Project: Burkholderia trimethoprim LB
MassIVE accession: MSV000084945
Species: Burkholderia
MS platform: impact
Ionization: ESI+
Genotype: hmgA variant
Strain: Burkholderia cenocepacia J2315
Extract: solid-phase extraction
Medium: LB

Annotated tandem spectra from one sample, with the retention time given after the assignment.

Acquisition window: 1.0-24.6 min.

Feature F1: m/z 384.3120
81.069 9 C6H9+
90.056 13 C3H8NO2+
95.085 10 C7H11+
104.071 100 C4H10NO2+
105.072 9
109.100 5 C8H13+
352.284 24 C21H38NO3+ loss of CH4O
353.287 5
366.299 8 C22H40NO3+ loss of H2O
384.311 84 C22H42NO4+ (precursor)
-> Ion formula C22H42NO4+; adduct and structure open. (p = 0.95). tR 11.58 min.

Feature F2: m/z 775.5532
83.086 11 C6H11+
95.086 17 C7H11+
97.101 14 C7H13+
109.101 10 C8H13+
123.117 10 C9H15+
135.117 9 C10H15+
149.132 10 C11H17+
603.536 100 C39H71O4+ loss of C3H9O6P
604.539 37
633.545 10 C40H73O5+ loss of C2H7O5P
-> Likely formula C42H79O10P ([M+H]+, ion C42H80O10P+). (p = 1.00). tR 20.00 min.

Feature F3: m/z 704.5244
81.070 51 C6H9+
83.085 42 C6H11+
85.101 39 C6H13+
95.085 87 C7H11+
97.101 37 C7H13+
109.101 53 C8H13+
239.237 38 C16H31O+
294.280 38 C19H36NO+
563.504 100 C36H67O4+ loss of C2H8NO4P
564.507 38
-> [M+H]+ of PE 33:1, C38H74NO8P (rule-based lipid annotation). tR 20.24 min.

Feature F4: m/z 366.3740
69.070 7 C5H9+
83.086 17 C6H11+
93.070 8 C7H9+
97.101 12 C7H13+
107.085 6 C8H11+
109.101 9 C8H13+
135.116 7 C10H15+
331.337 7 C24H43+ loss of H2O + NH3
349.346 25 C24H45O+ loss of NH3
366.373 100 C24H48NO+ (precursor)
-> Ion formula C24H48NO+; adduct and structure open. Likely class: Fatty Acyls. (p = 1.00). tR 19.12 min.

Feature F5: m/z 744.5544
81.070 25 C6H9+
83.085 26 C6H11+
95.086 35 C7H11+
97.101 25 C7H13+
109.101 28 C8H13+
353.306 24 C22H41O3+
603.534 19 C39H71O4+ loss of C2H8NO4P
607.531 100 C38H71O5+ loss of C3H8NO3P
608.532 35
744.555 26 C41H79NO8P+ (precursor)
-> Lipid PE 36:2 (C41H78NO8P, [M+H]+); chains and positions are not fixed. (p = 0.92). tR 18.99 min.

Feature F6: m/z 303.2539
71.085 10
81.070 13 C6H9+
85.101 15 C6H13+
95.085 33 C7H11+
109.101 22 C8H13+ loss of C9H22O4
123.117 15 C9H15+ loss of C8H20O4
211.206 100 C14H27O+ loss of C3H8O3
212.210 15
285.242 74 C17H33O3+ loss of H2O
286.245 12
-> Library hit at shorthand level: MG 14:0 | C17H34O4 | [M+H]+. tR 13.00 min.

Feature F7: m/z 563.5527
83.085 10 C6H11+
95.086 10 C7H11+
97.101 8 C7H13+
109.101 6 C8H13+
111.116 5 C8H15+
114.092 6 C6H12NO+
247.241 5 C18H31+
265.252 9 C18H33O+
282.279 100 C18H36NO+
283.282 19
-> Ion formula C36H71N2O2+; adduct and structure open. Likely class: Fatty Acyls. (p = 1.00). tR 14.78 min.
